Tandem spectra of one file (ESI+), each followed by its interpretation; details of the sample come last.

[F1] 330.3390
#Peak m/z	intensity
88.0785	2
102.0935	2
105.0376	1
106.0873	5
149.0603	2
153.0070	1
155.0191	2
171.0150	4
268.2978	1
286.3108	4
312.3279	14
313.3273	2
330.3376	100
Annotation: The ion is C20H44NO2+. Likely class: Fatty Acyls. Estimated probability 1.00. It comes off at 7.0 min.
Fragment ions: 286.3108 C18H40NO+ (loss of C2H4O); 312.3279 C20H42NO+ (loss of H2O); 330.3376 precursor

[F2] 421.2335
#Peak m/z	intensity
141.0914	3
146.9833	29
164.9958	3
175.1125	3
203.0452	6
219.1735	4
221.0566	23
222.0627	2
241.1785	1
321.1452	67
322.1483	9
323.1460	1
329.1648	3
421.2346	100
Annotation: C18H39NaO7P+; most likely C18H39O7P as [M+Na]+. No structure assigned. Likely class: Organic phosphoric acids and derivatives. Estimated probability 0.98. It comes off at 7.3 min.
Structure candidates for C18H39O7P [M+Na]+, most likely first: Tri(butoxyethyl)phosphate, CCCCOCCOP(=O)(OCCOCCCC)OCCOCCCC, p=0.17; other, p=0.83
Fragment ions: 141.0914 C8H13O2+; 146.9833 C4H4O4P+; 175.1125 C12H15O+; 203.0452 C6H13NaO4P+; 219.1735 C15H23O+; 321.1452 C12H27NaO6P+; 421.2346 precursor

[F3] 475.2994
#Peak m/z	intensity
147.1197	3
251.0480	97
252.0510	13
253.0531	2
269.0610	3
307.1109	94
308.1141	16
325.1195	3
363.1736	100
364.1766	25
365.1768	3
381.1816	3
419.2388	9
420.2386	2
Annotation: C28H44O4P+; most likely C28H43O4P as [M+H]+. No structure assigned. Likely class: Organic phosphoric acids and derivatives. Estimated probability 0.90. It comes off at 8.4 min.
Structure candidates for C28H43O4P [M+H]+, most likely first: bis(2,4-ditert-butylphenyl) hydrogen phosphate, CC(C)(C)c1ccc(OP(=O)(O)Oc2ccc(C(C)(C)C)cc2C(C)(C)C)c(C(C)(C)C)c1, p=0.30; bis(2,6-ditert-butylphenyl) hydrogen phosphate, CC(C)(C)c1cccc(C(C)(C)C)c1OP(=O)(O)Oc1c(C(C)(C)C)cccc1C(C)(C)C, p=0.07; CC(C)(C)CC(C)(C)c1ccc(OP(=O)(O)Oc2ccc(C(C)(C)CC(C)(C)C)cc2)cc1, p=0.04; bis(3,5-ditert-butylphenyl) hydrogen phosphate, CC(C)(C)c1cc(OP(=O)(O)Oc2cc(C(C)(C)C)cc(C(C)(C)C)c2)cc(C(C)(C)C)c1, p=0.03; other, p=0.56
Fragment ions: 307.1109 C16H20O4P+; 363.1736 C20H28O4P+

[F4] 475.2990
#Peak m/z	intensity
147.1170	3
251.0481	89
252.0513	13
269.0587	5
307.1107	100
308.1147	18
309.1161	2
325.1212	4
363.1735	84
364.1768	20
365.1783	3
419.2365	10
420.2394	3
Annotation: C28H44O4P+; most likely C28H43O4P as [M+H]+. No structure assigned. Estimated probability 0.90. It comes off at 8.4 min.
Structure candidates for C28H43O4P [M+H]+, most likely first: bis(2,4-ditert-butylphenyl) hydrogen phosphate, CC(C)(C)c1ccc(OP(=O)(O)Oc2ccc(C(C)(C)C)cc2C(C)(C)C)c(C(C)(C)C)c1, p=0.30; bis(2,6-ditert-butylphenyl) hydrogen phosphate, CC(C)(C)c1cccc(C(C)(C)C)c1OP(=O)(O)Oc1c(C(C)(C)C)cccc1C(C)(C)C, p=0.07; CC(C)(C)CC(C)(C)c1ccc(OP(=O)(O)Oc2ccc(C(C)(C)CC(C)(C)C)cc2)cc1, p=0.04; bis(3,5-ditert-butylphenyl) hydrogen phosphate, CC(C)(C)c1cc(OP(=O)(O)Oc2cc(C(C)(C)C)cc(C(C)(C)C)c2)cc(C(C)(C)C)c1, p=0.03; other, p=0.56
Fragment ions: 307.1107 C16H20O4P+; 363.1735 C20H28O4P+; 419.2365 C24H36O4P+ (loss of C4H8)

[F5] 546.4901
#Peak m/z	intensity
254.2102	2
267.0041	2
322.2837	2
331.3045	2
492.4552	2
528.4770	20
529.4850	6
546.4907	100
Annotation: Tentative composition C35H64NO3+. Estimated probability 0.82. It comes off at 9.1 min.
Structure candidates for C35H63NO3 [M+H]+, most likely first: C#CC(O)(CCCCCCCC(C)CCCC(C)C)CCC1C(O)C(C)C(C)C2C1OC1CCCCC1N2C, p=0.15; other, p=0.85
Fragment ions: 254.2102 C15H28NO2+; 492.4552 C35H58N+ (loss of 3 H2O); 528.4770 C35H62NO2+ (loss of H2O); 529.4850 C35H63NO2+•; 546.4907 precursor

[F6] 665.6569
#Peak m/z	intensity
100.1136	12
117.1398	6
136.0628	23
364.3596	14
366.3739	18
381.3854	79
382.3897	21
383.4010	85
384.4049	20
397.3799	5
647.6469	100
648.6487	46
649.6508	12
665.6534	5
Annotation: C42H85N2O3+; most likely C42H84N2O3 as [M+H]+. No structure assigned. Likely class: Fatty Acyls. Estimated probability 0.97. It comes off at 11.3 min.
Structure candidates for C42H84N2O3 [M+H]+, most likely first: CCCCCCCCCCCCCCCCCC(=O)NCCCCCCNC(=O)CCCCCCCCCCC(O)CCCCCC (in silico), p=0.19; other, p=0.81
Fragment ions: 364.3596 C24H46NO+; 366.3739 C24H48NO+; 381.3854 C24H49N2O+; 383.4010 C24H51N2O+; 397.3799 C24H49N2O2+; 647.6469 C42H83N2O2+ (loss of H2O); 665.6534 precursor

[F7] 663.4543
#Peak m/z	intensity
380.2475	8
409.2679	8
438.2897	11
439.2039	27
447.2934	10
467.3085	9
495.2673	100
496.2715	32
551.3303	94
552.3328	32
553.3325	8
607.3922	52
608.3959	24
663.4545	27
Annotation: Formula C42H63O4P, ion [M+H]+. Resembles Tris(2,4-di-tert-butylphenyl)phosphate (CC(C)(C)c1ccc(OP(=O)(Oc2ccc(C(C)(C)C)cc2C(C)(C)C)Oc2ccc(C(C)(C)C)cc2C(C)(C)C)c(C(C)(C)C)c1) but not peak for peak; possibly an isomer. Class: Organic acids and derivatives / Organic phosphoric acids and derivatives. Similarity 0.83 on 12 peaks. It comes off at 11.8 min.
Fragment ions: 439.2039 C26H32O4P+; 495.2673 C30H40O4P+; 551.3303 C34H48O4P+; 607.3922 C38H56O4P+ (loss of C4H8); 663.4545 precursor

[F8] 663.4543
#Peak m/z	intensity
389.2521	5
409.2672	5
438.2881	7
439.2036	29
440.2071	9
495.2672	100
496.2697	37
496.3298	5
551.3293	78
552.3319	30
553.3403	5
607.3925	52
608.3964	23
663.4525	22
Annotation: Neutral formula C42H63O4P ([M+H]+); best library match Tris(2,4-di-tert-butylphenyl)phosphate, SMILES CC(C)(C)c1ccc(OP(=O)(Oc2ccc(C(C)(C)C)cc2C(C)(C)C)Oc2ccc(C(C)(C)C)cc2C(C)(C)C)c(C(C)(C)C)c1. Class: Organic acids and derivatives / Organic phosphoric acids and derivatives. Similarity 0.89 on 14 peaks. It comes off at 11.8 min.
Fragment ions: 439.2036 C26H32O4P+; 495.2672 C30H40O4P+; 551.3293 C34H48O4P+; 607.3925 C38H56O4P+ (loss of C4H8); 663.4525 precursor

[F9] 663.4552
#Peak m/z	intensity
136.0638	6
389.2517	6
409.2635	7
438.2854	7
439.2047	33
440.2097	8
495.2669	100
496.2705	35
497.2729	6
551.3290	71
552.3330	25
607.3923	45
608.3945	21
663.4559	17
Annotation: Level 2: Tris(2,4-di-tert-butylphenyl)phosphate | C42H63O4P | [M+H]+ | CC(C)(C)c1ccc(OP(=O)(Oc2ccc(C(C)(C)C)cc2C(C)(C)C)Oc2ccc(C(C)(C)C)cc2C(C)(C)C)c(C(C)(C)C)c1. Compound class: Organic acids and derivatives > Organic phosphoric acids and derivatives. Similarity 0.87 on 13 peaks. It comes off at 11.9 min.
Fragment ions: 439.2047 C26H32O4P+; 495.2669 C30H40O4P+; 551.3290 C34H48O4P+; 607.3923 C38H56O4P+ (loss of C4H8); 663.4559 precursor

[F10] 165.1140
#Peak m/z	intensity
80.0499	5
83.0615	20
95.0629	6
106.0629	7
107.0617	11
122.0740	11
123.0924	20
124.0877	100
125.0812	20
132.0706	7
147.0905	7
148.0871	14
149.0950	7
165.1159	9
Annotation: The ion is C8H13N4+. Estimated probability 1.00. It comes off at 13.1 min.
Fragment ions: 80.0499 C5H6N+ (loss of C3H7N3); 123.0924 C7H11N2+ (loss of CH2N2); 124.0877 C6H10N3+ (loss of C2H3N); 125.0812 C5H9N4+ (loss of C3H4); 148.0871 C8H10N3+ (loss of NH3)

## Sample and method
Mass spectrometer: maXis
Study design: Global FoodOmics survey of metabolites in many fruits and vegetables, extracted with ethanol. Each run is a different food item, with no experimental treatment groups, plus blanks and a standard mix.
Method: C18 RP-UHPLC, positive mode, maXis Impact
Run type: blank
Title: GFOP - Food - Plate12 fruit vegetable
Repository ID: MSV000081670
